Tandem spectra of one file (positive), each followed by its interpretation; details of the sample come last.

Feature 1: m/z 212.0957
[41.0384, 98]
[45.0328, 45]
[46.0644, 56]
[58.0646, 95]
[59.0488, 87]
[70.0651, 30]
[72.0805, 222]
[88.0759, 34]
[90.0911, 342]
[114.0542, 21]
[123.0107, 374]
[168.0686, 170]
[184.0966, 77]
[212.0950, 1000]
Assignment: Ion formula C7H18NO4S+; adduct and structure open. Class: Organic sulfonic acids and derivatives. It comes off at 633 s.
Ranked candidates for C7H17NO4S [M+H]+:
  C[N+](C)(CCO)CCCS(=O)(=O)[O-] (0.30)
  something else (0.70)

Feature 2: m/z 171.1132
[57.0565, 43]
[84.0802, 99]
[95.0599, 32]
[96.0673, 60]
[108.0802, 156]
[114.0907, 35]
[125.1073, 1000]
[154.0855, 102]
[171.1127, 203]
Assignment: C8H15N2O2+; most likely C8H14N2O2 as [M+H]+. No structure assigned. Class: Carboxylic acids and derivatives. It comes off at 635 s.

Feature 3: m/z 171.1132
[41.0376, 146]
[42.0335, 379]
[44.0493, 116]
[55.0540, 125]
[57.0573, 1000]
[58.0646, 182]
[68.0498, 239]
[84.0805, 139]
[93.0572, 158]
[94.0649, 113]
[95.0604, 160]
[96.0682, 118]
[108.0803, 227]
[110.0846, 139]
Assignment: C8H15N2O2+; most likely C8H14N2O2 as [M+H]+. No structure assigned. It comes off at 635 s.

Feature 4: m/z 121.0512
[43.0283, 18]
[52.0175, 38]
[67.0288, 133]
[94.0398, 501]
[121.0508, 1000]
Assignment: Level 2: Purine | C5H4N4 | [M+H]+ | c1ncc2nc[nH]c2n1 No standard was run, so an isomer is possible. Compound class: Imidazopyrimidines. It comes off at 643 s.

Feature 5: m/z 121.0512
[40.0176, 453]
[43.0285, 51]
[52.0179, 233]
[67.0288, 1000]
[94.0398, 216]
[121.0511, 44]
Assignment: C5H4N4, seen as [M+H]+. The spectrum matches Purine, n1c[nH]c2ncncc12 (MSI level 2). A positional isomer or stereoisomer could give the same spectrum. It comes off at 644 s.

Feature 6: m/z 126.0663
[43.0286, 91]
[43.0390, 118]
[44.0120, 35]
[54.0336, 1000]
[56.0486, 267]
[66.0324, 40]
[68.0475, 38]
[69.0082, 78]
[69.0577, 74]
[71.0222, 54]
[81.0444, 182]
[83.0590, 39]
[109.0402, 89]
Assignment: Level 2: 5-methylcytosine | C5H7N3O | [M+H]+ | Cc1c[nH]c(=O)nc1N. Compound class: Diazines. It comes off at 645 s.

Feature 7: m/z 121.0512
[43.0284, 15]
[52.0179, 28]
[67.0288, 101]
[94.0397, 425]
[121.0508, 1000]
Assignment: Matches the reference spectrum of Purine. Formula C5H4N4, ion [M+H]+, structure c1ncc2nc[nH]c2n1. Stereochemistry is not determined. (Organoheterocyclic compounds > Imidazopyrimidines). It comes off at 647 s.

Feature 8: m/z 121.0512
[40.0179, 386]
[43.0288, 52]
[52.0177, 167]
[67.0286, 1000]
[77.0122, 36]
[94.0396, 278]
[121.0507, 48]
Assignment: [M+H]+ of Purine (C5H4N4); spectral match. c1ncc2nc[nH]c2n1. Compound class: Organoheterocyclic compounds > Imidazopyrimidines. It comes off at 647 s.

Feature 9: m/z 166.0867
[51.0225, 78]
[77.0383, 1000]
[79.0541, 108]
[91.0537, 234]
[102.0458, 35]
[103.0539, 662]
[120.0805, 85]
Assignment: Neutral formula C9H11NO2 ([M+H]+); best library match Phenylalanine, SMILES NC(Cc1ccccc1)C(=O)O. It comes off at 655 s.

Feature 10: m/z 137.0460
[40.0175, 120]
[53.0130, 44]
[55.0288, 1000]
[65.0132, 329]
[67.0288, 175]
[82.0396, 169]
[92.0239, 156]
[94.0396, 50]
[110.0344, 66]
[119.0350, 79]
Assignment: Level 2: Hypoxanthine | C5H4N4O | [M+H]+ | Oc1ncnc2[nH]cnc12. It comes off at 657 s.

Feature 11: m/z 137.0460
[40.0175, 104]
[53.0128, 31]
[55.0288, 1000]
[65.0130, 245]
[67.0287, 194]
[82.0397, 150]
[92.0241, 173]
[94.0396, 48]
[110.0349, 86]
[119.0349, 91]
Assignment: [M+H]+ of Hypoxanthine (C5H4N4O); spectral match. Oc1ncnc2[nH]cnc12. (Imidazopyrimidines). It comes off at 661 s.

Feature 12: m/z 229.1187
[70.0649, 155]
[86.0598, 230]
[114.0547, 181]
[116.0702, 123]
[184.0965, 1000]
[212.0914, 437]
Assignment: C10H17N2O4+; most likely C10H16N2O4 as [M+H]+. No structure assigned. It comes off at 662 s.
Ranked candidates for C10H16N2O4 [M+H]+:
  NC(=O)CCCC(=O)N1CCCC1C(=O)O (in silico) (0.21)
  something else (0.79)

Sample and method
Organism or sample type: Mus musculus
Acquired on: Agilent 6545 series quadrupole
Time: day 0
Strain: C57BL/6
Material: feces
Treatment: naive, no treatment
Mouse group: A
Project: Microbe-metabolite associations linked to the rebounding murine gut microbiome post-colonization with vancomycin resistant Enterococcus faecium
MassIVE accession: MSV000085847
